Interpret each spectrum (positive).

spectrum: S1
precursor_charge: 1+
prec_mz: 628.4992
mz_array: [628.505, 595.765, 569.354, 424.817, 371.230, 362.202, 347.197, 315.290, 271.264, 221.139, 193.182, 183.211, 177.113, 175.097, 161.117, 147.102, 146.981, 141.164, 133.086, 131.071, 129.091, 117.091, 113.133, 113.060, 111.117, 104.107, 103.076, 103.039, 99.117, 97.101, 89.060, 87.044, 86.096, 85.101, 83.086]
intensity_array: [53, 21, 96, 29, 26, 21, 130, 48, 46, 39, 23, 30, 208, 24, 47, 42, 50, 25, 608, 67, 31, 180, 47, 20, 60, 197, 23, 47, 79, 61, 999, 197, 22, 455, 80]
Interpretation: The ion is C32H70NO10+. Class: Organooxygen compounds. (p = 0.92).
Peak assignments: 83.086: C6H11+; 85.101: C6H13+; 87.044: C4H7O2+; 89.060: C4H9O2+; 97.101: C7H13+; 99.117: C7H15+; 103.039: C4H7O3+; 111.117: C8H15+; 113.133: C8H17+; 117.091: C6H13O2+; 131.071: C6H11O3+; 133.086: C6H13O3+; 147.102: C7H15O3+; 161.117: C8H17O3+; 177.113: C8H17O4+; 271.264: C17H35O2+; 315.290: C19H39O3+; 628.505: precursor

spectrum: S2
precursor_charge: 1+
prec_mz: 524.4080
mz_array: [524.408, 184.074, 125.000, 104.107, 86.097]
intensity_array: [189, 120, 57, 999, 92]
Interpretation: The ion is C27H59NO6P+. Class: Glycerophospholipids. (p = 1.00).
Peak assignments: 86.097: C5H12N+; 104.107: C5H14NO+; 125.000: C2H6O4P+; 184.074: C5H15NO4P+; 524.408: precursor

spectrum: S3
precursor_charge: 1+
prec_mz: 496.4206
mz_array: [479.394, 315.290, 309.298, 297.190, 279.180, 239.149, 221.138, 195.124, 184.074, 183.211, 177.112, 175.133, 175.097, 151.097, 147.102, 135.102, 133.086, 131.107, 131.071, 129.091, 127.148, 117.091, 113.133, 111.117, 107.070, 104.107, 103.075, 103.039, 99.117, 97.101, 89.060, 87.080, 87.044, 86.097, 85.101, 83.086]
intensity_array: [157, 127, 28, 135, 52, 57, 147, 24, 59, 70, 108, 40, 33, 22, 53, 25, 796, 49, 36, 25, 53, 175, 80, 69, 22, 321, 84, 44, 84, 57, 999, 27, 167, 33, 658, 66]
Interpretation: The ion is C26H58NO7+. Class: Organooxygen compounds. (p = 1.00).
Peak assignments: 83.086: C6H11+; 85.101: C6H13+; 87.044: C4H7O2+; 97.101: C7H13+; 99.117: C7H15+; 103.039: C4H7O3+; 103.075: C5H11O2+; 111.117: C8H15+; 113.133: C8H17+; 117.091: C6H13O2+; 127.148: C9H19+; 131.107: C7H15O2+; 147.102: C7H15O3+; 183.211: C13H27+; 239.149: C10H23O6+; 297.190: C13H29O7+; 479.394: C26H55O7+ (NH3 lost)

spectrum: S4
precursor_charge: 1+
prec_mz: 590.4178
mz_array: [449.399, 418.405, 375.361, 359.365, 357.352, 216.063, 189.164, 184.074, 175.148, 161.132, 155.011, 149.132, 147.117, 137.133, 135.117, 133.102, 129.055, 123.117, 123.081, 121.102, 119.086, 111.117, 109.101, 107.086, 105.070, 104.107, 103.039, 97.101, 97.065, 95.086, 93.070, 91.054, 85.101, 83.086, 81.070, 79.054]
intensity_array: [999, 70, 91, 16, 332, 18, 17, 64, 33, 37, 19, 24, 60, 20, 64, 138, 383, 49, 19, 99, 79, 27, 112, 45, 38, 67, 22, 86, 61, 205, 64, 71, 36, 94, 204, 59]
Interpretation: The ion is C31H61NO7P+. Class: Glycerophospholipids. (p = 0.99).
Peak assignments: 79.054: C6H7+; 81.070: C6H9+; 83.086: C6H11+; 91.054: C7H7+; 93.070: C7H9+; 95.086: C7H11+; 97.065: C6H9O+; 97.101: C7H13+; 104.107: C5H14NO+; 107.086: C8H11+; 109.101: C8H13+; 119.086: C9H11+; 121.102: C9H13+; 123.117: C9H15+; 129.055: C6H9O3+; 133.102: C10H13+; 135.117: C10H15+; 147.117: C11H15+; 184.074: C5H15NO4P+; 357.352: C26H45+; 418.405: C28H52NO+; 449.399: C29H53O3+

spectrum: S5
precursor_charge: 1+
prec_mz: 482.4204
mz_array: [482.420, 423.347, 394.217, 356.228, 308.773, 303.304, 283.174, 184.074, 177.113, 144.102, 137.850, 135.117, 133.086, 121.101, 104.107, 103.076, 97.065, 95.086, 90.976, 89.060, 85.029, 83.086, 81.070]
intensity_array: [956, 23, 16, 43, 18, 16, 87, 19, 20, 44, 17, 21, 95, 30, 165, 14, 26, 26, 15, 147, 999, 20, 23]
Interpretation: CAR 22:1, C29H55NO4, [M+H]+; acylcarnitine by its class-specific fragments.
Peak assignments: 85.029: C4H5O2+; 104.107: C5H14NO+; 144.102: C7H14NO2+; 482.420: precursor

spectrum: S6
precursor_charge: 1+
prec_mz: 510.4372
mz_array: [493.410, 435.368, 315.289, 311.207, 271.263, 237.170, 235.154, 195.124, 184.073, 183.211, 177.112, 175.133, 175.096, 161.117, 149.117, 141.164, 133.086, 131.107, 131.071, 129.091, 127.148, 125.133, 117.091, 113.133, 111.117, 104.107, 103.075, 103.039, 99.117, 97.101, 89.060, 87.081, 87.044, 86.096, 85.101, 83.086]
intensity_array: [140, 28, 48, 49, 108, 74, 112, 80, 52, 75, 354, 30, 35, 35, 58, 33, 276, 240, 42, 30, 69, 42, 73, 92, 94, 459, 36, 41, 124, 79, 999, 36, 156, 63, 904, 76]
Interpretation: The ion is C27H60NO7+. Class: Organooxygen compounds. (p = 0.93).
Peak assignments: 83.086: C6H11+; 85.101: C6H13+; 87.044: C4H7O2+; 97.101: C7H13+; 99.117: C7H15+; 103.039: C4H7O3+; 111.117: C8H15+; 113.133: C8H17+; 117.091: C6H13O2+; 125.133: C9H17+; 127.148: C9H19+; 131.071: C6H11O3+; 131.107: C7H15O2+; 149.117: C7H17O3+; 183.211: C13H27+; 195.124: C8H19O5+; 235.154: C11H23O5+; 237.170: C11H25O5+; 271.263: C17H35O2+; 311.207: C14H31O7+; 493.410: C27H57O7+ (NH3 lost)

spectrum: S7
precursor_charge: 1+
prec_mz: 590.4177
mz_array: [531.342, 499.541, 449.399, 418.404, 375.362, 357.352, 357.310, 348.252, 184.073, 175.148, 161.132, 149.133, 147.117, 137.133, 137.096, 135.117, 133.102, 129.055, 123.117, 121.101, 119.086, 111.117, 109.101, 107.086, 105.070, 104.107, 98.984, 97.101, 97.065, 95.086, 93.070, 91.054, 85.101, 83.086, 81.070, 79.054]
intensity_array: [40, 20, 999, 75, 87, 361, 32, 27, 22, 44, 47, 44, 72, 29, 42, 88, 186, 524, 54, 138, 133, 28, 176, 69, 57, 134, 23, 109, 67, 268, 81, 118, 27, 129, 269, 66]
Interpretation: Likely formula C31H60NO7P ([M+H]+, ion C31H61NO7P+). Class: Glycerophospholipids. (p = 0.99).
Peak assignments: 79.054: C6H7+; 81.070: C6H9+; 83.086: C6H11+; 91.054: C7H7+; 93.070: C7H9+; 95.086: C7H11+; 97.065: C6H9O+; 97.101: C7H13+; 104.107: C5H14NO+; 105.070: C8H9+; 107.086: C8H11+; 109.101: C8H13+; 119.086: C9H11+; 121.101: C9H13+; 123.117: C9H15+; 129.055: C6H9O3+; 133.102: C10H13+; 135.117: C10H15+; 137.096: C9H13O+; 147.117: C11H15+; 149.133: C11H17+; 161.132: C12H17+; 175.148: C13H19+; 357.352: C26H45+; 375.362: C26H47O+; 418.404: C28H52NO+; 449.399: C29H53O3+

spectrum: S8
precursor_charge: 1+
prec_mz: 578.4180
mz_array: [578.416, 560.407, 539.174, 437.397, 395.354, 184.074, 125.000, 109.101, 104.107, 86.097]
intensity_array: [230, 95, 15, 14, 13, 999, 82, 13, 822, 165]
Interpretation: [M+H]+ of LPC 22:1, C30H60NO7P (rule-based lipid annotation).
Peak assignments: 86.097: C5H12N+; 104.107: C5H14NO+; 125.000: C2H6O4P+; 184.074: C5H15NO4P+; 560.407: C30H59NO6P+ (H2O lost); 578.416: precursor

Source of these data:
Acquired on: Q Exactive
Preparation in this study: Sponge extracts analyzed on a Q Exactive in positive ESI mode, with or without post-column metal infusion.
Material: sponge extract
Method: positive mode, no metal infusion
Dataset: 06102022 QE pos-mode
